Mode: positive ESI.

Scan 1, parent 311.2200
67.0543 407 [C5H7+], 69.0699 231 [C5H9+], 79.0542 127 [C6H7+], 81.0698 1000 [C6H9+], 83.0854 232 [C6H11+], 93.0699 227 [C7H9+], 95.0854 987 [C7H11+], 97.0649 129 [C6H9O+], 97.1009 179 [C7H13+], 107.0854 290 [C8H11+], 109.1011 848 [C8H13+], 119.0857 188 [C9H11+ loss of C9H20O4], 121.1011 385 [C9H13+ loss of C9H18O4], 123.1167 393 [C9H15+ loss of C9H16O4], 131.0856 123 [C10H11+ loss of C8H20O4], 133.1011 339 [C10H13+ loss of C8H18O4], 135.1167 527 [C10H15+ loss of C8H16O4], 137.1324 127 [C10H17+ loss of C8H14O4], 139.0752 331 [C8H11O2+ loss of C10H20O2], 145.1012 165 [C11H13+ loss of C7H18O4], 147.1168 360 [C11H15+ loss of C7H16O4], 149.0963 128 [C10H13O+ loss of C8H18O3], 149.1326 166 [C11H17+ loss of C7H14O4], 151.1115 251 [C10H15O+ loss of C8H16O3], 153.0912 149 [C9H13O2+ loss of C9H18O2], 163.1119 139 [C11H15O+ loss of C7H16O3], 165.1275 171 [C11H17O+ loss of C7H14O3], 167.1067 168 [C10H15O2+ loss of C8H16O2], 181.1221 166 [C11H17O2+ loss of C7H14O2], 229.1946 253 [C17H25+ loss of CH6O4], 239.1792 135 [C18H23+ loss of H8O4], 247.2055 302 [C17H27O+ loss of CH2O2 + H2O], 257.1895 177 [C18H25O+ loss of 3 H2O], 265.2158 307 [C17H29O2+ loss of CH2O2], 275.2001 987 [C18H27O2+ loss of 2 H2O], 293.2107 888 [C18H29O3+ loss of H2O]
-> The ion is C18H31O4+. Likely class: Fatty Acyls. RT 5.8 min.

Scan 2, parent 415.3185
69.0336 74 [C4H5O+], 81.0698 59 [C6H9+], 85.0648 62 [C5H9O+], 99.0803 123 [C6H11O+], 105.0698 65 [C8H9+], 107.0852 52 [C8H11+], 109.1010 73 [C8H13+], 119.0859 58 [C9H11+], 125.0960 947 [C8H13O+], 133.1009 65 [C10H13+], 147.1169 67 [C11H15+], 149.0960 98 [C10H13O+], 159.1167 65 [C12H15+], 161.1326 124 [C12H17+], 215.1791 591 [C16H23+], 233.1893 66 [C16H25O+ loss of C11H18O2], 254.1981 55, 255.2106 188 [C19H27+ loss of C8H16O3], 273.2208 405 [C19H29O+ loss of C8H14O2], 281.2261 92 [C21H29+ loss of C6H14O3], 299.2360 194 [C21H31O+ loss of C6H12O2], 317.2474 265 [C21H33O2+ loss of C6H10O], 397.3098 83 [C27H41O2+ loss of H2O], 415.3205 1000 [C27H43O3+ (precursor)]
-> The ion is C27H43O3+. RT 5.5 min.

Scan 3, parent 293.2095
67.0543 518 [C5H7+], 69.0699 246 [C5H9+], 71.0492 252 [C4H7O+], 79.0541 206 [C6H7+], 81.0698 924 [C6H9+], 83.0854 152 [C6H11+], 85.0648 155 [C5H9O+], 91.0542 169 [C7H7+], 93.0699 425 [C7H9+], 95.0854 766 [C7H11+ loss of C11H18O3], 97.0646 133 [C6H9O+ loss of C12H20O2], 97.1011 161 [C7H13+ loss of C11H16O3], 105.0697 143 [C8H9+ loss of C10H20O3], 107.0855 468 [C8H11+ loss of C10H18O3], 109.1011 667 [C8H13+ loss of C10H16O3], 119.0854 208 [C9H11+ loss of C9H18O3], 121.1011 750 [C9H13+ loss of C9H16O3], 123.1166 198 [C9H15+ loss of C9H14O3], 125.0959 137 [C8H13O+ loss of C10H16O2], 131.0854 211 [C10H11+ loss of C8H18O3], 133.1011 359 [C10H13+ loss of C8H16O3], 135.1167 391 [C10H15+ loss of C8H14O3], 139.1117 180 [C9H15O+ loss of C9H14O2], 145.1011 181 [C11H13+ loss of C7H16O3], 147.1167 375 [C11H15+ loss of C7H14O3], 149.0964 139 [C10H13O+ loss of C8H16O2], 149.1321 120 [C11H17+ loss of C7H12O3], 151.1119 190 [C10H15O+ loss of C8H14O2], 153.0910 266 [C9H13O2+ loss of C9H16O], 159.1168 128 [C12H15+ loss of C6H14O3], 167.1065 252 [C10H15O2+ loss of C8H14O], 229.1944 177 [C17H25+ loss of CH2O2 + H2O], 247.2053 260 [C17H27O+ loss of CH2O2], 265.2152 198 [C17H29O2+ loss of CO], 275.2001 426 [C18H27O2+ loss of H2O], 293.2106 1000 [C18H29O3+ (precursor)]
-> The ion is C18H29O3+. RT 5.8 min.

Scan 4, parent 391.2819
81.0699 79, 95.0854 96 [C7H11+], 107.0854 120 [C8H11+], 109.1011 114 [C8H13+], 119.0856 68 [C9H11+], 121.1011 138 [C9H13+], 133.1010 107 [C10H13+], 135.1167 133 [C10H15+], 145.1012 143 [C11H13+], 147.1167 282 [C11H15+], 149.0232 107, 149.1323 153 [C11H17+], 159.1170 109 [C12H15+], 161.1323 312 [C12H17+], 163.1479 83 [C12H19+], 173.1323 72 [C13H17+], 175.1479 89 [C13H19+], 187.1482 64 [C14H19+], 199.1478 145 [C15H19+ loss of C9H20O4], 201.1634 160 [C15H21+ loss of C9H18O4], 213.1636 141 [C16H21+ loss of C8H18O4], 215.1791 442 [C16H23+ loss of C8H16O4], 227.1785 90 [C17H23+ loss of C7H16O4], 229.1591 68 [C16H21O+ loss of C8H18O3], 245.1535 132 [C16H21O2+ loss of C8H18O2], 247.1686 95 [C16H23O2+ loss of C8H16O2], 255.1738 128, 259.1685 127 [C17H23O2+ loss of C7H16O2], 261.1844 62 [C17H25O2+ loss of C7H14O2], 273.1851 54, 309.2570 862 [C23H33+ loss of CH6O4], 319.2417 252 [C24H31+ loss of H8O4], 327.2675 976 [C23H35O+ loss of CH2O2 + H2O], 337.2518 512 [C24H33O+ loss of 3 H2O], 355.2625 1000 [C24H35O2+ loss of 2 H2O], 373.2732 227 [C24H37O3+ loss of H2O]
-> C24H38O4, seen as [M+H]+. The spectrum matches 12-Ketolithocholic acid, C12(C)C(=O)CC3C(CCC4CC(O)CCC43C)C1CCC2C(C)CCC(=O)O (MSI level 2). Regioisomers cannot be ruled out by MS2. RT 5.8 min.

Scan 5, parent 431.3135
95.0854 42 [C7H11+], 105.0697 64 [C8H9+], 107.0854 51 [C8H11+], 109.0647 56 [C7H9O+], 109.1012 41 [C8H13+], 113.0596 45 [C6H9O2+], 119.0854 42 [C9H11+], 121.0647 142 [C8H9O+], 121.1012 41 [C9H13+], 125.0960 80 [C8H13O+], 133.1010 43 [C10H13+], 137.0959 62 [C9H13O+], 147.1167 40 [C11H15+], 159.1168 44 [C12H15+], 165.0909 168 [C10H13O2+], 179.1064 246 [C11H15O2+], 181.1218 58 [C11H17O2+], 215.1792 821 [C16H23+], 233.1896 86 [C16H25O+ loss of C11H18O3], 253.1946 182 [C19H25+ loss of C8H18O4], 271.2051 212 [C19H27O+ loss of C8H16O3], 289.2164 42 [C19H29O2+ loss of C8H14O2], 299.2357 70 [C21H31O+ loss of C6H12O3], 317.2468 287 [C21H33O2+ loss of C6H10O2], 377.2830 63 [C27H37O+ loss of 3 H2O], 395.2938 177 [C27H39O2+ loss of 2 H2O], 413.3042 1000 [C27H41O3+ loss of H2O], 431.3192 88 [C27H43O4+ (precursor)]
-> The ion is C27H43O4+. RT 5.7 min.

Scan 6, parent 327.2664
95.0856 45 [C7H11+], 107.0854 95 [C8H11+], 119.0855 46 [C9H11+], 121.1011 65 [C9H13+], 133.1010 46 [C10H13+ loss of C13H22O], 145.1011 48 [C11H13+ loss of C12H22O], 147.1168 155 [C11H15+ loss of C12H20O], 149.1324 106 [C11H17+ loss of C12H18O], 159.1168 58 [C12H15+ loss of C11H20O], 161.1325 151 [C12H17+ loss of C11H18O], 163.1481 86 [C12H19+ loss of C11H16O], 175.1478 49 [C13H19+ loss of C10H16O], 199.1479 72 [C15H19+ loss of C8H16O], 201.1635 158 [C15H21+ loss of C8H14O], 213.1636 74 [C16H21+ loss of C7H14O], 215.1793 1000 [C16H23+ loss of C7H12O], 227.1788 42 [C17H23+ loss of C6H12O], 309.2570 411 [C23H33+ loss of H2O], 327.2676 603 [C23H35O+ (precursor)]
-> The ion is C23H35O+. RT 5.7 min.

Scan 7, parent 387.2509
95.0855 76 [C7H11+], 97.0646 194 [C6H9O+], 105.0698 1000 [C8H9+], 109.0647 213 [C7H9O+], 115.0864 148, 145.1008 116 [C11H13+], 199.1477 80 [C15H19+ loss of C9H16O4], 209.1322 56 [C16H17+ loss of C8H18O4], 211.1472 61 [C16H19+ loss of C8H16O4], 227.1429 58 [C16H19O+ loss of C8H16O3], 305.2254 79 [C23H29+ loss of CH6O4], 323.2368 495 [C23H31O+ loss of CH2O2 + H2O], 333.2200 94 [C24H29O+ loss of 3 H2O], 351.2316 189 [C24H31O2+ loss of 2 H2O], 369.2412 128 [C24H33O3+ loss of H2O], 387.2498 83 [C24H35O4+ (precursor)]
-> The ion is C24H35O4+. Likely class: Steroids and steroid derivatives. RT 5.8 min.

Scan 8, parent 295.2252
67.0543 284 [C5H7+], 69.0701 101 [C5H9+], 79.0540 112 [C6H7+], 81.0698 305 [C6H9+], 83.0855 233 [C6H11+], 91.0541 93 [C7H7+], 93.0699 246 [C7H9+], 95.0855 270 [C7H11+], 97.1012 107 [C7H13+ loss of C11H18O3], 107.0854 247 [C8H11+ loss of C10H20O3], 109.1011 146 [C8H13+ loss of C10H18O3], 119.0857 96 [C9H11+ loss of C9H20O3], 121.1012 1000 [C9H13+ loss of C9H18O3], 123.0439 929 [C7H7O2+ loss of C11H24O], 125.0960 83 [C8H13O+ loss of C10H18O2], 131.0856 84 [C10H11+ loss of C8H20O3], 133.1011 193 [C10H13+ loss of C8H18O3], 135.1167 766 [C10H15+ loss of C8H16O3], 137.0961 131 [C9H13O+ loss of C9H18O2], 145.1009 110 [C11H13+ loss of C7H18O3], 147.1169 291 [C11H15+ loss of C7H16O3], 149.0959 102 [C10H13O+ loss of C8H18O2], 149.1323 215 [C11H17+ loss of C7H14O3], 151.1118 294 [C10H15O+ loss of C8H16O2], 159.1165 136 [C12H15+ loss of C6H16O3], 161.1324 203 [C12H17+ loss of C6H14O3], 163.0753 133, 163.1116 155 [C11H15O+ loss of C7H16O2], 165.1272 143 [C11H17O+ loss of C7H14O2], 177.1274 99 [C12H17O+ loss of C6H14O2], 212.9767 89, 241.1941 149 [C18H25+ loss of 3 H2O], 259.2054 235 [C18H27O+ loss of 2 H2O], 277.1802 271, 277.2159 877 [C18H29O2+ loss of H2O], 295.2288 115 [C18H31O3+ (precursor)]
-> The ion is C18H31O3+. RT 5.6 min.

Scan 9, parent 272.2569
57.0702 23 [C4H9+], 58.0655 29 [C3H8N+], 71.0856 16 [C5H11+], 100.0756 364 [C5H10NO+ loss of C11H24O], 104.0705 79 [C4H10NO2+ loss of C12H24], 113.0710 62, 188.0234 16, 230.2476 31 [C14H32NO+ loss of C2H2O], 254.2475 123 [C16H32NO+ loss of H2O], 272.2580 1000 [C16H34NO2+ (precursor)]
-> C16H34NO2+; most likely C16H33NO2 as [M+H]+. No structure assigned. RT 5.6 min.

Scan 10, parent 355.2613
81.0698 53 [C6H9+], 95.0854 52 [C7H11+], 101.0596 35 [C5H9O2+], 105.0697 48 [C8H9+], 107.0854 79 [C8H11+], 109.1012 35 [C8H13+], 119.0855 60 [C9H11+], 121.1011 42 [C9H13+], 131.0854 39 [C10H11+], 133.1011 63 [C10H13+], 135.1168 38 [C10H15+], 145.1010 88 [C11H13+], 147.1167 76 [C11H15+], 159.1167 101 [C12H15+ loss of C12H20O2], 161.1323 57 [C12H17+ loss of C12H18O2], 173.1323 41 [C13H17+ loss of C11H18O2], 185.1323 56 [C14H17+ loss of C10H18O2], 199.1480 87 [C15H19+ loss of C9H16O2], 201.1637 36 [C15H21+ loss of C9H14O2], 209.1327 53 [C16H17+ loss of C8H18O2], 211.1478 40 [C16H19+ loss of C8H16O2], 213.1634 137 [C16H21+ loss of C8H14O2], 215.1792 42 [C16H23+ loss of C8H12O2], 217.0496 36, 227.1433 64 [C16H19O+ loss of C8H16O], 227.1788 71 [C17H23+ loss of C7H12O2], 241.1949 60 [C18H25+ loss of C6H10O2], 245.1533 111 [C16H21O2+ loss of C8H14], 247.1689 47 [C16H23O2+ loss of C8H12], 254.2022 40 [C19H26+•], 259.1689 38 [C17H23O2+ loss of C7H12], 261.1848 54 [C17H25O2+ loss of C7H10], 273.1842 53 [C18H25O2+ loss of C6H10], 319.2418 62 [C24H31+ loss of 2 H2O], 337.2515 63 [C24H33O+ loss of H2O], 355.2624 1000 [C24H35O2+ (precursor)]
-> The ion is C24H35O2+. Likely class: Steroids and steroid derivatives. RT 5.6 min.

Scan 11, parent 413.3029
67.0543 113 [C5H7+], 81.0697 88 [C6H9+], 85.0647 156 [C5H9O+], 95.0490 221 [C6H7O+], 95.0854 121 [C7H11+], 107.0853 117 [C8H11+], 109.1011 95 [C8H13+], 113.0596 374 [C6H9O2+], 119.0853 71 [C9H11+], 121.1010 131 [C9H13+], 125.0960 76 [C8H13O+], 133.1008 84 [C10H13+], 145.1010 85 [C11H13+], 147.1167 115 [C11H15+], 159.1169 106 [C12H15+], 161.0960 80 [C11H13O+], 163.1116 77 [C11H15O+], 173.1324 75 [C13H17+], 201.1633 125 [C15H21+], 207.1373 101 [C13H19O2+], 213.1638 111 [C16H21+], 215.1791 566 [C16H23+ loss of C11H18O3], 229.1951 91 [C17H25+ loss of C10H16O3], 251.1786 108 [C19H23+ loss of C8H18O3], 253.1947 1000 [C19H25+ loss of C8H16O3], 255.2104 87 [C19H27+ loss of C8H14O3], 269.1895 165 [C19H25O+ loss of C8H16O2], 271.2047 461 [C19H27O+ loss of C8H14O2], 271.2278 166 [C16H31O3+ loss of C11H10], 272.2292 131, 281.2253 71 [C21H29+ loss of C6H12O3], 283.2412 98 [C21H31+ loss of C6H10O3], 307.2410 98 [C23H31+ loss of C4H10O3], 377.2834 194 [C27H37O+ loss of 2 H2O], 395.2936 745 [C27H39O2+ loss of H2O], 413.3046 446 [C27H41O3+ (precursor)]
-> The ion is C27H41O3+. RT 5.8 min.

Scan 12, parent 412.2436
62.0602 172 [C2H8NO+], 95.0855 89 [C7H11+], 97.1011 49 [C7H13+], 107.0855 50 [C8H11+], 109.0646 45 [C7H9O+], 109.1011 84 [C8H13+], 121.0650 52 [C8H9O+], 121.1013 42 [C9H13+], 123.0800 67 [C8H11O+], 123.1168 53 [C9H15+], 137.0958 54 [C9H13O+], 155.0111 58 [C3H8O5P+], 161.1323 89 [C12H17+], 165.0913 80 [C10H13O2+], 179.1058 64 [C11H15O2+], 213.1631 58 [C16H21+ loss of C2H18NO7P], 231.1745 94 [C16H23O+ loss of C2H16NO6P], 240.2320 56 [C15H30NO+ loss of C3H9O6P], 269.1891 80, 271.2264 1000 [C16H31O3+ loss of C2H8NO4P], 393.2778 64
-> lysophosphatidylethanolamine; LPE 13:0; C18H38NO7P; [M+H]+. RT 5.7 min.

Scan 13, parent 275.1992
55.0546 31 [C4H7+], 67.0544 61 [C5H7+], 69.0700 56 [C5H9+], 81.0700 141 [C6H9+ loss of C12H18O2], 83.0855 86 [C6H11+ loss of C12H16O2], 91.0540 116 [C7H7+ loss of C11H20O2], 93.0700 95 [C7H9+ loss of C11H18O2], 95.0855 114 [C7H11+ loss of C11H16O2], 105.0700 129 [C8H9+ loss of C10H18O2], 107.0854 141 [C8H11+ loss of C10H16O2], 109.1011 76 [C8H13+ loss of C10H14O2], 116.0706 69, 117.0698 66 [C9H9+ loss of C9H18O2], 119.0854 187 [C9H11+ loss of C9H16O2], 121.1013 159 [C9H13+ loss of C9H14O2], 131.0857 101 [C10H11+ loss of C8H16O2], 133.1011 255 [C10H13+ loss of C8H14O2], 135.0802 63 [C9H11O+ loss of C9H16O], 135.1166 123 [C10H15+ loss of C8H12O2], 145.1012 144 [C11H13+ loss of C7H14O2], 147.1168 221 [C11H15+ loss of C7H12O2], 149.0961 128 [C10H13O+ loss of C8H14O], 151.1112 62 [C10H15O+ loss of C8H12O], 157.1012 66 [C12H13+ loss of C6H14O2], 159.1165 130 [C12H15+ loss of C6H12O2], 161.1324 83 [C12H17+ loss of C6H10O2], 163.1115 95 [C11H15O+ loss of C7H12O], 173.1327 76 [C13H17+ loss of C5H10O2], 177.1271 56 [C12H17O+ loss of C6H10O], 215.1795 67 [C16H23+ loss of C2H4O2], 229.1947 72 [C17H25+ loss of CH2O2], 239.1786 141 [C18H23+ loss of 2 H2O], 247.2053 75 [C17H27O+ loss of CO], 256.2637 47, 257.1897 171 [C18H25O+ loss of H2O], 275.2002 1000 [C18H27O2+ (precursor)]
-> The ion is C18H27O2+. Likely class: Fatty Acyls. Possibly formed in the source. RT 5.8 min.

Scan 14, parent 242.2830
57.0702 122 [C4H9+ loss of C12H27N], 71.0855 165 [C5H11+ loss of C11H25N], 130.1589 124 [C8H20N+ loss of C8H16], 242.2838 1000 [C16H36N+ (precursor)]
-> The ion is C16H36N+. RT 5.6 min.

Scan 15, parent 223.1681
67.0543 234 [C5H7+ loss of C9H16O2], 69.0699 65 [C5H9+ loss of C9H14O2], 79.0542 60 [C6H7+ loss of C8H16O2], 81.0698 956 [C6H9+ loss of C8H14O2], 83.0854 52 [C6H11+ loss of C8H12O2], 85.0647 110 [C5H9O+ loss of C9H14O], 93.0698 173 [C7H9+ loss of C7H14O2], 95.0854 1000 [C7H11+ loss of C7H12O2], 97.0647 47 [C6H9O+ loss of C8H14O], 105.0697 96 [C8H9+ loss of C6H14O2], 107.0854 328 [C8H11+ loss of C6H12O2], 109.0646 100 [C7H9O+ loss of C7H14O], 109.1010 859 [C8H13+ loss of C6H10O2], 111.0802 69 [C7H11O+ loss of C7H12O], 113.9636 52, 119.0853 49 [C9H11+ loss of C5H12O2], 121.1010 146 [C9H13+ loss of C5H10O2], 123.0802 95 [C8H11O+ loss of C6H12O], 123.1168 49 [C9H15+ loss of C5H8O2], 127.0752 151 [C7H11O2+ loss of C7H12], 131.0854 117, 135.0803 66 [C9H11O+ loss of C5H12O], 141.9583 50, 145.1010 156 [C11H13+ loss of C3H10O2], 147.1167 76 [C11H15+ loss of C3H8O2], 149.0958 99 [C10H13O+ loss of C4H10O], 155.9747 50, 159.1167 60 [C12H15+ loss of C2H8O2], 159.9688 49, 161.1322 179 [C12H17+ loss of C2H6O2], 163.1479 298 [C12H19+ loss of C2H4O2], 167.1063 52 [C10H15O2+ loss of C4H8], 177.1635 70 [C13H21+ loss of CH2O2], 187.1479 447 [C14H19+ loss of 2 H2O], 205.1583 190 [C14H21O+ loss of H2O], 223.1688 445 [C14H23O2+ (precursor)]
-> The ion is C14H23O2+. RT 5.7 min.

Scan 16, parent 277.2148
67.0544 202 [C5H7+], 79.0542 137 [C6H7+ loss of C12H22O2], 81.0698 221 [C6H9+ loss of C12H20O2], 83.0854 78 [C6H11+ loss of C12H18O2], 91.0541 58 [C7H7+ loss of C11H22O2], 93.0699 341 [C7H9+ loss of C11H20O2], 95.0855 190 [C7H11+ loss of C11H18O2], 107.0854 287 [C8H11+ loss of C10H18O2], 109.1011 70 [C8H13+ loss of C10H16O2], 119.0854 58 [C9H11+ loss of C9H18O2], 121.1011 1000 [C9H13+ loss of C9H16O2], 123.0441 68 [C7H7O2+ loss of C11H22], 133.1009 63 [C10H13+ loss of C8H16O2], 135.1167 575 [C10H15+ loss of C8H14O2], 145.1010 49 [C11H13+ loss of C7H16O2], 147.1168 97 [C11H15+ loss of C7H14O2], 149.1325 169 [C11H17+ loss of C7H12O2], 159.1166 87 [C12H15+ loss of C6H14O2], 161.1324 46 [C12H17+ loss of C6H12O2], 163.1117 50 [C11H15O+ loss of C7H14O], 177.1272 52 [C12H17O+ loss of C6H12O], 195.1378 66 [C12H19O2+ loss of C6H10], 235.1691 54 [C15H23O2+ loss of C3H6], 241.1948 46 [C18H25+ loss of 2 H2O], 259.2050 85 [C18H27O+ loss of H2O], 277.2158 685 [C18H29O2+ (precursor)]
-> The ion is C18H29O2+. RT 5.6 min.

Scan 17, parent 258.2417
55.0546 24 [C4H7+], 56.0498 45 [C3H6N+], 57.0702 102 [C4H9+], 58.0654 117 [C3H8N+], 60.0446 25 [C2H6NO+ loss of C13H26O], 69.0700 35 [C5H9+ loss of C10H23NO2], 71.0856 60 [C5H11+ loss of C10H21NO2], 72.0808 279 [C4H10N+ loss of C11H22O2], 73.0284 53 [C3H5O2+ loss of C12H27N], 74.0600 65 [C3H8NO+ loss of C12H24O], 83.0856 31 [C6H11+ loss of C9H21NO2], 85.1013 37 [C6H13+ loss of C9H19NO2], 86.0600 133 [C4H8NO+ loss of C11H24O], 88.0756 146 [C4H10NO+ loss of C11H22O], 90.0549 63 [C3H8NO2+ loss of C12H24], 118.0862 456 [C5H12NO2+ loss of C10H20], 149.0121 29, 177.0072 32, 198.2217 43 [C13H28N+ loss of C2H4O2], 210.2214 79 [C14H28N+ loss of CH4O2], 212.2370 86 [C14H30N+ loss of CH2O2], 228.2320 233 [C14H30NO+ loss of CH2O], 240.2320 168 [C15H30NO+ loss of H2O], 258.2425 1000 [C15H32NO2+ (precursor)]
-> The ion is C15H32NO2+. RT 5.6 min.

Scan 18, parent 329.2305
81.0699 119 [C6H9+], 95.0855 96 [C7H11+], 107.0854 49 [C8H11+], 109.1012 93 [C8H13+], 121.1013 106 [C9H13+], 123.1166 58 [C9H15+], 131.0855 40 [C10H11+ loss of C8H22O5], 133.1012 72 [C10H13+ loss of C8H20O5], 135.1166 61 [C10H15+ loss of C8H18O5], 147.1166 88 [C11H15+ loss of C7H18O5], 153.0908 87 [C9H13O2+ loss of C9H20O3], 167.1065 72 [C10H15O2+ loss of C8H18O3], 229.1948 50 [C17H25+ loss of CH8O5], 247.2051 78 [C17H27O+ loss of CH6O4], 255.2105 135, 257.1903 56 [C18H25O+ loss of H8O4], 265.2156 143 [C17H29O2+ loss of CH2O2 + H2O], 275.2000 343 [C18H27O2+ loss of 3 H2O], 293.2106 1000 [C18H29O3+ loss of 2 H2O]
-> The ion is C18H33O5+. Likely class: Fatty Acyls. RT 5.8 min.

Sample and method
Source: Capra hircus
Mass spectrometer: Q Exactive
Material: feces
Extract: 50% methanol
Method: LC-MS/MS, Q Exactive, DDA
Data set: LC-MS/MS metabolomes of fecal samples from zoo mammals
Tags: Feces
MassIVE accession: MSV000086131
